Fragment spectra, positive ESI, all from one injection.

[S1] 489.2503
strong (>30%): 245.1286 [C14H17N2O2+]
medium (5-30%): 70.0662 [C4H8N+] 120.0813 [C8H10N+] 217.1337 [C13H17N2O+] 246.1319
weak (<5%): 115.0759 [C6H11O2+] 121.0652 301.0863
Assignment: Ion formula C28H33N4O4+; adduct and structure open. Retention 3.7 min.

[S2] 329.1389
strong (>30%): 193.1016 [C15H13+] 221.1327 [C17H17+] 237.1275 [C17H17O+ (loss of C2H4O4)] 239.1431 [C17H19O+ (loss of C2H2O4)] 255.1378 [C17H19O2+ (loss of C2H2O3)] 265.1223 [C18H17O2+ (loss of CH2O2 + H2O)] 267.1382 [C18H19O2+ (loss of CH2O3)] 283.1332 [C18H19O3+ (loss of CH2O2)] 301.1435 [C18H21O4+ (loss of CO)] 311.1281 [C19H19O4+ (loss of H2O)]
medium (5-30%): 209.0967 [C15H13O+] 209.1326 [C16H17+] 240.1463 284.1366
Assignment: Precursor ion composition C19H21O5+; no structure assigned. Retention 3.8 min.

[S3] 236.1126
strong (>30%): 129.0551 [C6H9O3+]
medium (5-30%): 73.0658 [C4H9O+] 83.0499 [C5H7O+] 101.0604 [C5H9O2+] 107.0498 [C7H7O+] 111.0445 [C6H7O2+] 113.0602 [C6H9O2+] 130.0585 155.0702 [C8H11O3+ (loss of CH7NO3)] 171.0653 [C8H11O4+ (loss of CH7NO2)] 181.1228 189.0763 [C8H13O5+ (loss of CH5NO)] 201.0762 [C9H13O5+ (loss of H2O + NH3)] 201.1126
Assignment: Ion C9H18NO6+, likely [M+NH4]+ of C9H14O6; structure open. Retention 3.1 min.

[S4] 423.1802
strong (>30%): 149.0746 [C5H13N2OS+] 293.1169 [C11H21N2O5S+] 405.1698 [C17H29N2O7S+ (loss of H2O)]
medium (5-30%): 79.0221 [C2H7OS+] 100.1129 [C6H14N+] 127.0400 [C6H7O3+] 131.0645 [C5H11N2S+] 146.0608 [C9H8NO+] 151.0730 180.0658 [C9H10NO3+] 231.1164 [C10H19N2O2S+] 294.1199 346.1500 [C15H24NO8+ (loss of C2H7NS)] 406.1719
Assignment: Ion C17H31N2O8S+, likely [M+H]+ of C17H30N2O8S; structure open. Retention 2.2 min.
Candidates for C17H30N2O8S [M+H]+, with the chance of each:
- 11% CC(C)(CO)C(O)C(=O)NCCC(=O)NCCSC(=O)CC(O)CCC(=O)O
- 5% CC(O)(CC(=O)O)CC(=O)SCCNC(=O)CCNC(=O)C(O)C(C)(C)CO (in silico)
- 84% other

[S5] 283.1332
strong (>30%): 193.1015 [C15H13+ (loss of C3H6O3)] 195.1173 [C15H15+ (loss of C3H4O3)] 209.0965 [C15H13O+ (loss of C3H6O2)] 209.1322 [C16H17+ (loss of C2H2O3)] 221.1326 [C17H17+ (loss of CH2O3)] 237.1273 [C17H17O+ (loss of CH2O2)] 239.1430 [C17H19O+ (loss of CO2)] 265.1223 [C18H17O2+ (loss of H2O)] 283.1335 [C18H19O3+ precursor]
medium (5-30%): 210.0997 219.1170 [C17H15+ (loss of CH2O2 + H2O)] 223.1116 [C16H15O+ (loss of C2H4O2)] 255.1018 [C16H15O3+ (loss of C2H4)] 266.1257
Assignment: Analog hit: Gibberellic acid | C=C1CC23CC1(O)CCC2C12C=CC(O)C(C)(C(=O)O1)C2C3C(=O)O | [M+H-H2O]+ | delta -46.0055 | -CH2O2. 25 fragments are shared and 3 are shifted. Ion formula C18H19O3+. The link is tentative. Co-elutes with S2, which gives this ion as a fragment: possibly formed in the source. Retention 3.9 min.

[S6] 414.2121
strong (>30%): 315.1592 [C19H23O4+ (loss of CH9NO4)]
medium (5-30%): 72.0818 100.1127 204.9648 269.1537 [C18H21O2+] 271.1692 [C18H23O2+] 287.1644 [C18H23O3+] 288.1683 297.1484 [C19H21O3+] 316.1629 333.1698 [C19H25O5+ (loss of CH7NO3)] 361.1640 [C20H25O6+ (loss of 2 H2O + NH3)] 379.1764 [C20H27O7+ (loss of H2O + NH3)] 385.0907
Assignment: Ion C20H32NO8+, likely [M+NH4]+ of C20H28O8; structure open. Retention 2.7 min.

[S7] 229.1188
strong (>30%): 141.1025 [C7H13N2O+ (loss of C3H4O3)] 169.0972 [C8H13N2O2+ (loss of C2H4O2)] 211.1080 [C10H15N2O3+ (loss of H2O)]
medium (5-30%): 86.0608 [C4H8NO+] 86.0972 [C5H12N+] 111.0445 [C6H7O2+] 113.0350 [C4H5N2O2+] 170.1008 212.1113 227.1390
weak (<5%): 70.0661 72.0818 85.0404 [C3H5N2O+] 113.1078
Assignment: Ion formula C10H17N2O4+; adduct and structure open. Retention 2.4 min.

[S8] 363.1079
strong (>30%): 135.0444 [C8H7O2+] 193.0502 [C10H9O4+] 259.0601 [C14H11O5+] 277.0717 [C14H13O6+ (loss of C4H6O2)] 285.0761 [C16H13O5+ (loss of C2H6O3)] 287.0552 [C15H11O6+ (loss of C3H8O2)] 305.0660 [C15H13O7+ (loss of C3H6O)] 327.0861 [C18H15O6+ (loss of 2 H2O)] 345.0970 [C18H17O7+ (loss of H2O)] 363.1064 [C18H19O8+ precursor]
medium (5-30%): 121.0653 [C8H9O+] 269.0442 [C15H9O5+ (loss of C3H10O3)] 303.0865 [C16H15O6+ (loss of C2H4O2)] 346.0996
Assignment: Formula only (level 4): C18H18O8, [M+H]+. Retention 3.4 min.

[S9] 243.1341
strong (>30%): 84.0452 [C4H6NO+] 86.0972 [C5H12N+] 132.1024 [C6H14NO2+] 197.1288 [C10H17N2O2+ (loss of CH2O2)]
medium (5-30%): 72.0818 [C4H10N+] 73.0658 87.1005 99.0084 129.0662 [C5H9N2O2+] 133.1059 141.0660 171.0653 198.1321 243.1370 [C11H19N2O4+ precursor]
Assignment: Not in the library, but it fragments like Pyroglutamylvaline (CC(C)C(NC(=O)C1CCC(=O)N1)C(=O)O) offset by +14.0157 = +CH2. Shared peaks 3, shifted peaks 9. Ion C11H19N2O4+, neutral C11H18N2O4. Most simply one more CH2 (methylated form or homolog), position undetermined. The link is tentative. Retention 3.0 min.

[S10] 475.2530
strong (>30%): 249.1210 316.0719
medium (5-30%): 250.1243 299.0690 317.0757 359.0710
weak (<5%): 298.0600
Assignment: Ion formula C22H36N4NaO6+; adduct and structure open. This ion alone may not settle the call. Retention 2.5 min.

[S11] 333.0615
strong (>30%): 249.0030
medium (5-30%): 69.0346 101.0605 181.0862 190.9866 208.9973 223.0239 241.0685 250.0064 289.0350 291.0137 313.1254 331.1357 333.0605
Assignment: Unknown. Retention 3.6 min.

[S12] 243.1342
strong (>30%): 86.0973 [C5H12N+] 164.0834 [C10H12O2+•] 197.1289 [C10H17N2O2+ (loss of CH2O2)]
medium (5-30%): 84.0452 [C4H6NO+] 84.9605 101.0605 [C5H9O2+] 109.0290 [C6H5O2+] 117.0551 [C5H9O3+] 129.0665 [C5H9N2O2+] 175.0870 [C10H11N2O+ (loss of CH8O3)] 180.9845 198.1320 225.1236 [C11H17N2O3+ (loss of H2O)] 241.1055
Assignment: Ion C11H19N2O4+, likely [M+H]+ of C11H18N2O4; structure open. Retention 2.6 min.

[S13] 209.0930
strong (>30%): 120.0813 [C8H10N+ (loss of C2H3NO3)] 166.0863 [C9H12NO2+ (loss of HNCO)]
medium (5-30%): 121.0845 163.0867 [C9H11N2O+ (loss of CH2O2)]
weak (<5%): 86.0972 149.0599 167.0898
Assignment: Ion formula C10H13N2O3+; adduct and structure open. Retention 3.6 min.

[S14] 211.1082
strong (>30%): 141.1026 [C7H13N2O+ (loss of C3H2O2)] 171.1130 211.1084 [C10H15N2O3+ precursor]
medium (5-30%): 70.0662 [C4H8N+] 79.0222 85.0405 [C3H5N2O+] 86.0972 [C5H12N+] 113.0350 [C4H5N2O2+ (loss of C6H10O)] 113.1078 [C6H13N2+ (loss of C4H2O3)] 127.0395 [C6H7O3+ (loss of C4H8N2)] 142.1063 159.0069 169.0974 [C8H13N2O2+ (loss of C2H2O)] 209.1273
Assignment: Best ion formula, uncertain: C10H15N2O3+. This ion alone may not settle the call. Retention 2.2 min.

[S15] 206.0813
strong (>30%): 118.0656 [C8H8N+ (loss of C3H4O3)] 120.0812 [C8H10N+ (loss of C3H2O3)] 162.0551 [C9H8NO2+ (loss of C2H4O)]
medium (5-30%): 73.0658 79.0221 85.0292 [C4H5O2+] 87.0449 [C4H7O2+] 97.0292 [C5H5O2+] 119.0689 146.0603 [C9H8NO+ (loss of C2H4O2)] 160.0429 164.0706 [C9H10NO2+ (loss of C2H2O)] 177.1026 188.0710 [C11H10NO2+ (loss of H2O)]
Assignment: Ion C11H12NO3+, likely [M+H]+ of C11H11NO3; structure open. Retention 2.7 min.

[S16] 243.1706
strong (>30%): 86.0972 [C5H12N+] 197.1288 [C10H17N2O2+ (loss of C2H6O)]
medium (5-30%): 84.0451 [C4H6NO+] 87.1005 98.0607 [C5H8NO+] 117.0550 [C5H9O3+] 126.0554 [C6H8NO2+] 129.0662 [C5H9N2O2+] 164.0833 [C10H12O2+•] 198.1321 225.1233 243.1701 [C12H23N2O3+ precursor]
weak (<5%): 157.0107
Assignment: Ion formula C12H23N2O3+; adduct and structure open. Retention 2.3 min.

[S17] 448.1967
strong (>30%): 86.0972 [C5H12N+] 170.0455 [C7H8NO4+] 191.0665 227.1065 [C15H15O2+] 255.1015 [C16H15O3+] 261.1483 [C16H21O3+] 289.0603 [C14H11NO6+•] 332.1287 [C21H18NO3+] 341.0613 352.1538 [C21H22NO4+ (loss of C2H8O4)] 362.1382 [C22H20NO4+ (loss of CH10O4)] 370.1628 [C18H26O8+•] 380.1489 [C22H22NO5+ (loss of CH8O3)] 398.1602 [C22H24NO6+ (loss of CH6O2)]
Assignment: Ion C23H30NO8+, likely [M+H]+ of C23H29NO8; structure open. Retention 2.7 min.

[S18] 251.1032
strong (>30%): 136.0761 [C8H10NO+] 146.0603 [C9H8NO+] 165.0548 [C9H9O3+ (loss of C3H6N2O)] 174.0552 [C10H8NO2+ (loss of C2H7NO2)] 182.0816 [C9H12NO3+ (loss of C3H3NO)]
medium (5-30%): 88.0401 [C3H6NO2+] 94.0659 [C6H8N+] 130.0504 [C5H8NO3+] 151.0392 [C8H7O3+] 158.0450 [C6H8NO4+ (loss of C6H7N)] 179.0341 [C9H7O4+ (loss of C3H8N2)] 192.0658 [C10H10NO3+ (loss of C2H5NO)] 211.1444 216.0656 [C12H10NO3+ (loss of H2O + NH3)]
Assignment: Ion C12H15N2O4+, likely [M+H]+ of C12H14N2O4; structure open. Retention 3.7 min.

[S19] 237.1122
strong (>30%): 73.0658 [C4H9O+] 107.0498 [C7H7O+] 131.0707 [C6H11O3+] 137.0601 [C8H9O2+] 217.0499
medium (5-30%): 99.0448 [C5H7O2+] 101.0605 [C5H9O2+] 105.0381 119.0495 [C8H7O+] 179.0708 [C10H11O3+ (loss of C3H6O)] 181.1224 [C11H17O2+ (loss of C2O2)] 189.0554 [C11H9O3+ (loss of C2H8O)] 218.0534 237.1113 [C13H17O4+ precursor]
Assignment: Ion C13H17O4+, likely [M+H]+ of C13H16O4; structure open. Retention 3.8 min.

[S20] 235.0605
strong (>30%): 73.0658 101.0605 107.0498 [C7H7O+] 217.0500 [C12H9O4+ (loss of H2O)]
medium (5-30%): 55.0554 99.0450 [C5H7O2+] 113.0602 119.0496 [C8H7O+] 131.0710 137.0601 [C8H9O2+ (loss of C4H2O3)] 158.0601 189.0550 [C11H9O3+ (loss of CH2O2)] 216.0662 218.0533
Assignment: Ion C12H11O5+, likely [M+H]+ of C12H10O5; structure open. Retention 3.8 min.

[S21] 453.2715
strong (>30%): 227.1391 [C11H19N2O3+]
medium (5-30%): 86.0609 [C4H8NO+] 86.0972 [C5H12N+] 181.1339 [C10H17N2O+] 228.1425
weak (<5%): 199.1444 209.1289
Assignment: Ion formula C22H37N4O6+; adduct and structure open. Retention 2.4 min.

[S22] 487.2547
strong (>30%): 227.1391 [C11H19N2O3+] 261.1235 [C14H17N2O3+]
medium (5-30%): 86.0609 [C4H8NO+] 120.0812 [C8H10N+] 215.1185 [C13H15N2O+] 228.1426 233.1288 [C13H17N2O2+] 262.1268
weak (<5%): 68.0505 86.0974 187.1232 [C12H15N2+] 227.0524
Assignment: Ion formula C25H35N4O6+; adduct and structure open. Class: Carboxylic acids and derivatives. Retention 2.6 min.

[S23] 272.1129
strong (>30%): 73.0658 [C4H9O+] 99.0449 [C5H7O2+] 101.0605 [C5H9O2+] 117.0551 [C5H9O3+] 120.0448 [C7H6NO+] 150.0553 [C8H8NO2+] 218.0815 [C12H12NO3+ (loss of 3 H2O)] 236.0919 [C12H14NO4+ (loss of 2 H2O)] 254.1025 [C12H16NO5+ (loss of H2O)] 272.1126 [C12H18NO6+ precursor]
medium (5-30%): 132.0450 [C8H6NO+] 138.0553 [C7H8NO2+] 151.0729 183.0271
Assignment: Ion formula C12H18NO6+; adduct and structure open. Retention 2.7 min.

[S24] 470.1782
strong (>30%): 470.1787 [C23H29NNaO8+ precursor]
medium (5-30%): 233.0333 [C11H7NO5+•] 251.0445 452.1697 [C23H27NNaO7+ (loss of H2O)]
weak (<5%): 151.0729 [C7H12NaO2+] 215.0231 227.1391 231.0540 [C12H9NO4+•] 261.1241 275.0439 [C13H9NO6+•] 287.0815 329.0905 [C17H15NO6+•] 347.1022 [C17H17NO7+•] 349.0818 [C16H15NO8+•]
Assignment: Ion C23H29NNaO8+, likely [M+Na]+ of C23H29NO8; structure open. This ion alone may not settle the call. Retention 2.7 min.

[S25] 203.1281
strong (>30%): 73.0658 [C4H9O+] 85.0292 [C4H5O2+] 85.0656 [C5H9O+] 113.0601 [C6H9O2+ (loss of C4H10O2)] 130.0503
medium (5-30%): 84.0452 101.0240 [C4H5O3+] 101.0604 [C5H9O2+] 102.0920 114.0633 115.0757 [C6H11O2+ (loss of C4H8O2)] 131.0342 [C5H7O4+ (loss of C5H12)] 131.0706 [C6H11O3+ (loss of C4H8O)] 144.1021
Assignment: Best ion formula, uncertain: C10H19O4+. Retention 2.2 min.

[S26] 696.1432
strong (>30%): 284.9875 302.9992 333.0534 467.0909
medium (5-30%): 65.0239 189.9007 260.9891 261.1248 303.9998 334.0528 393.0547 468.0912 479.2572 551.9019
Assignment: No confident match or formula. Retention 3.2 min.

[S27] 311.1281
strong (>30%): 111.0445 [C6H7O2+] 201.0913 [C13H13O2+] 209.0965 [C15H13O+] 209.1324 [C16H17+] 237.1272 [C17H17O+ (loss of C2H2O3)] 311.1280 [C19H19O4+ precursor]
medium (5-30%): 131.0859 [C10H11+] 159.0805 [C11H11O+] 173.0963 [C12H13O+] 195.1172 [C15H15+] 221.1325 [C17H17+ (loss of C2H2O4)] 227.1391 265.1230 [C18H17O2+ (loss of CH2O2)] 267.1378 [C18H19O2+ (loss of CO2)]
Assignment: Ion formula C19H19O4+; adduct and structure open. Retention 3.9 min.

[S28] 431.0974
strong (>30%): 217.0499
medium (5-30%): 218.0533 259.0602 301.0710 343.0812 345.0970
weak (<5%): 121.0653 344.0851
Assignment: Not annotated. Retention 3.8 min.

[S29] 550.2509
strong (>30%): 136.0762 [C8H10NO+] 223.1079 [C11H15N2O3+]
medium (5-30%): 60.0455 [C2H6NO+] 137.0794 197.1291 [C10H17N2O2+] 205.0979 [C11H13N2O2+] 225.1240 [C11H17N2O3+] 227.1391 [C11H19N2O3+] 239.1024 [C11H15N2O4+] 261.1238 [C14H17N2O3+] 312.1555 [C14H22N3O5+] 429.2146
weak (<5%): 177.1027 [C10H13N2O+] 251.1032 [C12H15N2O4+]
Assignment: Ion C25H36N5O9+, likely [M+H]+ of C25H35N5O9; structure open. Retention 2.7 min.
Candidates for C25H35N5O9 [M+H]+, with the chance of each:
- 12% CC(C)CC(NC(=O)C1CCC(=O)N1)C(=O)NC(CO)C(=O)NC(Cc1ccc(O)cc1)C(=O)NCC(=O)O (in silico)
- 4% CCC(C)C(NC(=O)C1CCC(=O)N1)C(=O)NC(CO)C(=O)NC(Cc1ccc(O)cc1)C(=O)NCC(=O)O (in silico)
- 84% other

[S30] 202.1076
strong (>30%): 73.0658 [C4H9O+] 101.0240 [C4H5O3+] 101.0604 [C5H9O2+] 129.0550 [C6H9O3+ (loss of C3H7NO)] 155.0703 [C8H11O3+ (loss of CH5NO)] 202.1075 [C9H16NO4+ precursor]
medium (5-30%): 73.0294 [C3H5O2+] 83.0499 [C5H7O+] 111.0445 [C6H7O2+ (loss of C3H9NO2)] 113.0601 [C6H9O2+ (loss of C3H7NO2)] 156.0738 184.0970 [C9H14NO3+ (loss of H2O)]
weak (<5%): 116.0346 [C4H6NO3+ (loss of C5H10O)] 142.0863 [C7H12NO2+ (loss of C2H4O2)]
Assignment: Best ion formula, uncertain: C9H16NO4+. May be an in-source fragment. Retention 2.9 min.

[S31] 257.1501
strong (>30%): 98.0608 [C5H8NO+] 126.0555 [C6H8NO2+] 211.1444 [C11H19N2O2+ (loss of CH2O2)]
medium (5-30%): 70.0662 [C4H8N+] 73.0658 [C4H9O+] 101.0604 [C5H9O2+] 113.0602 [C6H9O2+] 155.0702 [C8H11O3+] 159.0653 [C7H11O4+ (loss of C5H10N2)] 186.0767 [C8H12NO4+ (loss of C4H9N)] 197.0812 [C10H13O4+ (loss of C2H8N2)] 212.1474 229.0974 255.0840
Assignment: Ion C12H21N2O4+, likely [M+H]+ of C12H20N2O4; structure open. Retention 3.3 min.
Candidates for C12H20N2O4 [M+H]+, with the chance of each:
- 16% CCC(C)C(NC(=O)CN1CCCC1=O)C(=O)O
- 12% CCC(C)C(NC(=O)C1CCCN1C=O)C(=O)O (in silico)
- 72% other

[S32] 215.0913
strong (>30%): 73.0658 [C4H9O+] 87.0449 [C4H7O2+] 101.0605 [C5H9O2+]
medium (5-30%): 86.0972 97.0292 [C5H5O2+] 98.0609 99.0448 [C5H7O2+] 101.0241 [C4H5O3+] 115.0394 [C5H7O3+] 117.0550 [C5H9O3+ (loss of C5H6O2)] 144.0663 144.0815 213.0727 215.0926 [C10H15O5+ precursor]
Assignment: Ion formula C10H15O5+; adduct and structure open. This ion alone may not settle the call. Retention 2.6 min.

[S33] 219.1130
strong (>30%): 159.0918 [C10H11N2+ (loss of C2H4O2)] 160.0757 [C10H10NO+ (loss of C2H5NO)] 177.1024 [C10H13N2O+ (loss of C2H2O)] 201.1024 [C12H13N2O+ (loss of H2O)]
medium (5-30%): 161.0792 178.1060 219.1130 [C12H15N2O2+ precursor]
weak (<5%): 86.0608 129.0551 202.1058
Assignment: Ion formula C12H15N2O2+; adduct and structure open. Retention 3.2 min.

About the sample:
Organism or sample type: Fusarium fujikuroi
Acquired on: Q Exactive
Medium: low-nitrogen ICI medium (6 mM NH4NO3)
Treatment: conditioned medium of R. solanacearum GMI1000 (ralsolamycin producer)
Material: culture extract
Study: Fusarium
